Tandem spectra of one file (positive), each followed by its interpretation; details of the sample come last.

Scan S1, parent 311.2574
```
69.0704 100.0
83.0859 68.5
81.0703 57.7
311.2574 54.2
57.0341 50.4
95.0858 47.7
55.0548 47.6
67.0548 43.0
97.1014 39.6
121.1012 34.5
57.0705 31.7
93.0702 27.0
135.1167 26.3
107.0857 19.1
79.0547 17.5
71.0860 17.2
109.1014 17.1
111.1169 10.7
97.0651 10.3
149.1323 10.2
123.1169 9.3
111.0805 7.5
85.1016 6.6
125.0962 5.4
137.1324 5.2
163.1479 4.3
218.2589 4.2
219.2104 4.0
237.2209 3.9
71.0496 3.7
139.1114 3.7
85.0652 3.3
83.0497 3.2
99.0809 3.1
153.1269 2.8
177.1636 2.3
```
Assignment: Composition C19H35O3+; not identified further. Likely class: Glycerolipids. May be an in-source fragment. Observed at 319 s.
Peak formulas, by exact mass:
  311.2574 C19H35O3+ precursor
  163.1479 C12H19+ (C7H16O3 lost)
  149.1323 C11H17+ (C8H18O3 lost)
  137.1324 C10H17+ (C9H18O3 lost)
  135.1167 C10H15+ (C9H20O3 lost)
  125.0962 C8H13O+ (C11H22O2 lost)
  123.1169 C9H15+ (C10H20O3 lost)
  121.1012 C9H13+ (C10H22O3 lost)
  111.1169 C8H15+
  111.0805 C7H11O+
  109.1014 C8H13+
  107.0857 C8H11+
  97.1014 C7H13+
  97.0651 C6H9O+
  95.0858 C7H11+
  93.0702 C7H9+
  85.1016 C6H13+
  83.0859 C6H11+
  81.0703 C6H9+
  79.0547 C6H7+
  71.0860 C5H11+
  69.0704 C5H9+
  67.0548 C5H7+
  57.0705 C4H9+
  57.0341 C3H5O+
  55.0548 C4H7+

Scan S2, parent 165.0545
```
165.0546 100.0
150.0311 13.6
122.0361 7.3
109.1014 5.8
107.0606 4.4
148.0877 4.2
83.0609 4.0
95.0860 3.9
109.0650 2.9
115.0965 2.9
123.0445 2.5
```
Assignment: Composition C9H9O3+; not identified further. Observed at 321 s.
Peak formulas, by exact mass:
  165.0546 C9H9O3+ precursor
  150.0311 C8H6O3+•
  123.0445 C7H7O2+ (C2H2O lost)
  122.0361 C7H6O2+•
  109.0650 C7H9O+ (C2O2 lost)

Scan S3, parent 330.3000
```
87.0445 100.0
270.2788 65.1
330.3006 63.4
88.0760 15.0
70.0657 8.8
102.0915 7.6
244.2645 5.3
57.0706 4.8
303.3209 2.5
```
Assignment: Composition C19H40NO3+; not identified further. Observed at 321 s.
Peak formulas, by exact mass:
  330.3006 C19H40NO3+ precursor
  270.2788 C17H36NO+ (C2H4O2 lost)
  244.2645 C15H34NO+ (C4H6O2 lost)
  102.0915 C5H12NO+
  88.0760 C4H10NO+
  87.0445 C4H7O2+
  70.0657 C4H8N+
  57.0706 C4H9+
Ranked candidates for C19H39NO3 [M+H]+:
  0.14 CCCCCCCCCCCCCN(CCO)CCOC(C)=O (in silico)
  0.86 none of these

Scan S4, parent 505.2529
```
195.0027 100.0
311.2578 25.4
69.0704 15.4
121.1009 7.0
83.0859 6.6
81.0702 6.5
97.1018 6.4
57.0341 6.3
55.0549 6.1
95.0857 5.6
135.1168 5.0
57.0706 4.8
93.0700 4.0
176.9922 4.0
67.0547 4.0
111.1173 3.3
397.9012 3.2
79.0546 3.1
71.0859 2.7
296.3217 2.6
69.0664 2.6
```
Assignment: C22H43NaO9P+; most likely C22H43O9P as [M+Na]+. No structure assigned. Likely class: Glycerophospholipids. Observed at 321 s.
Peak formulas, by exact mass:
  311.2578 C19H35O3+ (C3H8NaO6P lost)
  195.0027 C3H9NaO6P+
  176.9922 C3H7NaO5P+
  135.1168 C10H15+
  121.1009 C9H13+
  97.1018 C7H13+
  95.0857 C7H11+
  93.0700 C7H9+
  83.0859 C6H11+
  81.0702 C6H9+
  69.0704 C5H9+
  57.0706 C4H9+
  57.0341 C3H5O+
  55.0549 C4H7+

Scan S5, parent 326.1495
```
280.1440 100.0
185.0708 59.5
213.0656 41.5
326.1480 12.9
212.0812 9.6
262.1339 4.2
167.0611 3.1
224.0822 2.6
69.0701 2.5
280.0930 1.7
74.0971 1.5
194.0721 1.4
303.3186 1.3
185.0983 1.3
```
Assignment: C18H20N3O3+; most likely C18H19N3O3 as [M+H]+. No structure assigned. Observed at 322 s.
Peak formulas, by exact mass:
  326.1480 C18H20N3O3+ precursor
  280.1440 C17H18N3O+ (CH2O2 lost)
  262.1339 C17H16N3+ (CH2O2 + H2O lost)
  213.0656 C12H9N2O2+ (C6H11NO lost)
  212.0812 C12H10N3O+ (C6H10O2 lost)
  185.0708 C11H9N2O+ (C7H11NO2 lost)
Ranked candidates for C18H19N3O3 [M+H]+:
  0.05 CCC(C)C(NC(=O)c1cc2c(cn1)[nH]c1ccccc12)C(=O)O
  0.04 CC(C)CC(NC(=O)c1nccc2c1[nH]c1ccccc12)C(=O)O (in silico)
  0.03 CC(C)CC(NC(=O)c1cc2c(cn1)[nH]c1ccccc12)C(=O)O
  0.88 none of these

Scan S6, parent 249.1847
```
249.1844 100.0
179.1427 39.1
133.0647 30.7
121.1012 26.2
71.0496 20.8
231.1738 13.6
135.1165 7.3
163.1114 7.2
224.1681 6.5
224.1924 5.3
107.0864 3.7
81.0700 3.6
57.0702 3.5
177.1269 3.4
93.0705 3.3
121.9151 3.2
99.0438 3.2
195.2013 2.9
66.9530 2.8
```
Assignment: Composition C16H25O2+; not identified further. Observed at 325 s.
Peak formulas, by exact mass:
  249.1844 C16H25O2+ precursor
  231.1738 C16H23O+ (H2O lost)
  179.1427 C12H19O+ (C4H6O lost)
  177.1269 C12H17O+ (C4H8O lost)
  163.1114 C11H15O+ (C5H10O lost)
  135.1165 C10H15+ (C6H10O2 lost)
  133.0647 C9H9O+ (C7H16O lost)
  121.1012 C9H13+ (C7H12O2 lost)
  107.0864 C8H11+ (C8H14O2 lost)
  99.0438 C5H7O2+ (C11H18 lost)
  93.0705 C7H9+ (C9H16O2 lost)
  81.0700 C6H9+ (C10H16O2 lost)
  71.0496 C4H7O+ (C12H18O lost)
  57.0702 C4H9+ (C12H16O2 lost)

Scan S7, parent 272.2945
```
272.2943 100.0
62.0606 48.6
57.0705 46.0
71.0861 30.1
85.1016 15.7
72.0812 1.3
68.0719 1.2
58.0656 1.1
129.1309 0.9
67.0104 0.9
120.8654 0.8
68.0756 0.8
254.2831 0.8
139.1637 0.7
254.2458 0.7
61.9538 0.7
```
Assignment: C17H38NO+; most likely C17H37NO as [M+H]+. No structure assigned. Observed at 325 s.
Peak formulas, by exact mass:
  272.2943 C17H38NO+ precursor
  85.1016 C6H13+ (C11H25NO lost)
  71.0861 C5H11+
  62.0606 C2H8NO+
  57.0705 C4H9+
Ranked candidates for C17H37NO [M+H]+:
  0.12 CCCCCCCCCCCCCC(C)NCCO (in silico)
  0.10 2-pentadecoxyethanamine, CCCCCCCCCCCCCCCOCCN
  0.78 none of these

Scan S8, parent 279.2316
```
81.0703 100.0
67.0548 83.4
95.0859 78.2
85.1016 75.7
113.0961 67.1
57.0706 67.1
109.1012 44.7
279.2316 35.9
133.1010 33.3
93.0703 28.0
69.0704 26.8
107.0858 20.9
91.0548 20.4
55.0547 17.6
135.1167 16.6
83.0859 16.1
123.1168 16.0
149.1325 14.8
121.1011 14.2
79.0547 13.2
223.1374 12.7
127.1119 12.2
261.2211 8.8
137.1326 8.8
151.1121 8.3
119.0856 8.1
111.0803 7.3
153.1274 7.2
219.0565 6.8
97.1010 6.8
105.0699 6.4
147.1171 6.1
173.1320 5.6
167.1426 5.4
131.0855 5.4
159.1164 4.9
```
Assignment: Composition C18H31O2+; not identified further. Observed at 326 s.
Peak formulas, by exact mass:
  279.2316 C18H31O2+ precursor
  261.2211 C18H29O+ (H2O lost)
  167.1426 C11H19O+ (C7H12O lost)
  153.1274 C10H17O+ (C8H14O lost)
  151.1121 C10H15O+ (C8H16O lost)
  149.1325 C11H17+ (C7H14O2 lost)
  147.1171 C11H15+ (C7H16O2 lost)
  137.1326 C10H17+ (C8H14O2 lost)
  135.1167 C10H15+ (C8H16O2 lost)
  133.1010 C10H13+ (C8H18O2 lost)
  131.0855 C10H11+ (C8H20O2 lost)
  127.1119 C8H15O+ (C10H16O lost)
  123.1168 C9H15+ (C9H16O2 lost)
  121.1011 C9H13+ (C9H18O2 lost)
  119.0856 C9H11+ (C9H20O2 lost)
  113.0961 C7H13O+ (C11H18O lost)
  111.0803 C7H11O+ (C11H20O lost)
  109.1012 C8H13+ (C10H18O2 lost)
  107.0858 C8H11+ (C10H20O2 lost)
  105.0699 C8H9+ (C10H22O2 lost)
  97.1010 C7H13+ (C11H18O2 lost)
  95.0859 C7H11+ (C11H20O2 lost)
  93.0703 C7H9+ (C11H22O2 lost)
  91.0548 C7H7+ (C11H24O2 lost)
  85.1016 C6H13+ (C12H18O2 lost)
  83.0859 C6H11+ (C12H20O2 lost)
  81.0703 C6H9+ (C12H22O2 lost)
  79.0547 C6H7+
  69.0704 C5H9+
  67.0548 C5H7+
  57.0706 C4H9+
  55.0547 C4H7+

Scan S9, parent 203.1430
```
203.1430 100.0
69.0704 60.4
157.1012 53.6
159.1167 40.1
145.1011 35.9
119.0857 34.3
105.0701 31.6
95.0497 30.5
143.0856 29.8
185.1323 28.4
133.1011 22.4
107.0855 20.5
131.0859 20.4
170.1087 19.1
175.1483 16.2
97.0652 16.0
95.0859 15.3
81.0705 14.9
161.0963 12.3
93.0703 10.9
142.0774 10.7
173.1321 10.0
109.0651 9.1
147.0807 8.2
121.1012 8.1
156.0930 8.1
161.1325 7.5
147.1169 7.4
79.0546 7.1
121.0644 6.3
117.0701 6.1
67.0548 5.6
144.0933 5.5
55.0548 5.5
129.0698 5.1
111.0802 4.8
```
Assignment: Composition C14H19O+; not identified further. Observed at 327 s.
Peak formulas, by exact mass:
  203.1430 C14H19O+ precursor
  185.1323 C14H17+ (H2O lost)
  175.1483 C13H19+ (CO lost)
  173.1321 C13H17+ (CH2O lost)
  170.1087 C13H14+•
  161.1325 C12H17+ (C2H2O lost)
  161.0963 C11H13O+ (C3H6 lost)
  159.1167 C12H15+ (C2H4O lost)
  157.1012 C12H13+ (C2H6O lost)
  156.0930 C12H12+•
  147.1169 C11H15+ (C3H4O lost)
  147.0807 C10H11O+ (C4H8 lost)
  145.1011 C11H13+ (C3H6O lost)
  143.0856 C11H11+ (C3H8O lost)
  142.0774 C11H10+•
  133.1011 C10H13+ (C4H6O lost)
  131.0859 C10H11+ (C4H8O lost)
  129.0698 C10H9+ (C4H10O lost)
  121.1012 C9H13+ (C5H6O lost)
  121.0644 C8H9O+ (C6H10 lost)
  119.0857 C9H11+ (C5H8O lost)
  117.0701 C9H9+ (C5H10O lost)
  111.0802 C7H11O+ (C7H8 lost)
  109.0651 C7H9O+ (C7H10 lost)
  107.0855 C8H11+ (C6H8O lost)
  105.0701 C8H9+ (C6H10O lost)
  97.0652 C6H9O+ (C8H10 lost)
  95.0859 C7H11+ (C7H8O lost)
  95.0497 C6H7O+ (C8H12 lost)
  93.0703 C7H9+ (C7H10O lost)
  81.0705 C6H9+ (C8H10O lost)
  79.0546 C6H7+ (C8H12O lost)
  69.0704 C5H9+ (C9H10O lost)
  67.0548 C5H7+ (C9H12O lost)
  55.0548 C4H7+ (C10H12O lost)

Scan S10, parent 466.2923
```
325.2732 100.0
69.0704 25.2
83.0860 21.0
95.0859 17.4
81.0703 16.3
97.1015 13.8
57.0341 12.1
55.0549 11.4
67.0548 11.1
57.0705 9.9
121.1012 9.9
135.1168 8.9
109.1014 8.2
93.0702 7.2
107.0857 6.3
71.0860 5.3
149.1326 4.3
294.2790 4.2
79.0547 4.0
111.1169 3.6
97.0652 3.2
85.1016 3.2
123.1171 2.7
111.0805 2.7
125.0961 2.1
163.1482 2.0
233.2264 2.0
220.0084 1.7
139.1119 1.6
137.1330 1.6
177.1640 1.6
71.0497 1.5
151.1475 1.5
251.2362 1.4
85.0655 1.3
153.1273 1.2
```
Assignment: [M+H]+ of LPE 17:1, C22H44NO7P (rule-based lipid annotation). The chain is known only by its carbons and double bonds. Observed at 328 s.
Peak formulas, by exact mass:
  325.2732 C20H37O3+ (C2H8NO4P lost)
  294.2790 C19H36NO+ (C3H9O6P lost)
  149.1326 C11H17+
  135.1168 C10H15+
  121.1012 C9H13+
  109.1014 C8H13+
  107.0857 C8H11+
  97.1015 C7H13+
  95.0859 C7H11+
  93.0702 C7H9+
  83.0860 C6H11+
  81.0703 C6H9+
  71.0860 C5H11+
  69.0704 C5H9+
  67.0548 C5H7+
  57.0705 C4H9+
  57.0341 C3H5O+
  55.0549 C4H7+

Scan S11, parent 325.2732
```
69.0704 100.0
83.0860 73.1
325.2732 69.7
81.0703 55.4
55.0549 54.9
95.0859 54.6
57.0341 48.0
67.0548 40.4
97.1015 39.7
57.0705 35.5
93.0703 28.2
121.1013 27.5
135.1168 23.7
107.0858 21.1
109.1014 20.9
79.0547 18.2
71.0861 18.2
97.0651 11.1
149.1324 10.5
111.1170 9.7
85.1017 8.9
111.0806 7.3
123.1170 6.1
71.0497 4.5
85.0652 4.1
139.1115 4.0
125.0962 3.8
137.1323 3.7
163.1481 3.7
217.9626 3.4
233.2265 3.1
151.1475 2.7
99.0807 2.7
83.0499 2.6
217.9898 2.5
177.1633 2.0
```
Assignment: Composition C20H37O3+; not identified further. Likely class: Glycerolipids. Co-elutes with S10, which gives this ion as a fragment: possibly formed in the source. Observed at 328 s.
Peak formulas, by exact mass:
  325.2732 C20H37O3+ precursor
  149.1324 C11H17+ (C9H20O3 lost)
  139.1115 C9H15O+ (C11H22O2 lost)
  135.1168 C10H15+ (C10H22O3 lost)
  123.1170 C9H15+
  121.1013 C9H13+
  111.1170 C8H15+
  111.0806 C7H11O+
  109.1014 C8H13+
  107.0858 C8H11+
  97.1015 C7H13+
  97.0651 C6H9O+
  95.0859 C7H11+
  93.0703 C7H9+
  85.1017 C6H13+
  85.0652 C5H9O+
  83.0860 C6H11+
  81.0703 C6H9+
  79.0547 C6H7+
  71.0861 C5H11+
  71.0497 C4H7O+
  69.0704 C5H9+
  67.0548 C5H7+
  57.0705 C4H9+
  57.0341 C3H5O+
  55.0549 C4H7+

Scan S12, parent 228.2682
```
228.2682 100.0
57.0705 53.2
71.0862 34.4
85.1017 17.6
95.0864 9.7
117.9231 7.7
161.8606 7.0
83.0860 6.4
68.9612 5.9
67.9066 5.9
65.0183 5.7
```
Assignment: Composition C15H34N+; not identified further. Likely class: Organonitrogen compounds. Observed at 330 s.
Peak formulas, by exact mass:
  228.2682 C15H34N+ precursor
  85.1017 C6H13+ (C9H21N lost)
  83.0860 C6H11+ (C9H23N lost)
  71.0862 C5H11+ (C10H23N lost)
  57.0705 C4H9+ (C11H25N lost)

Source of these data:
Species: Escherichia coli
Instrument: Q Exactive HF
Preparation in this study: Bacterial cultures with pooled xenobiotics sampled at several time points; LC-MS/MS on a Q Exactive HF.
Method: Q Exactive HF
Time: time point 0
Title: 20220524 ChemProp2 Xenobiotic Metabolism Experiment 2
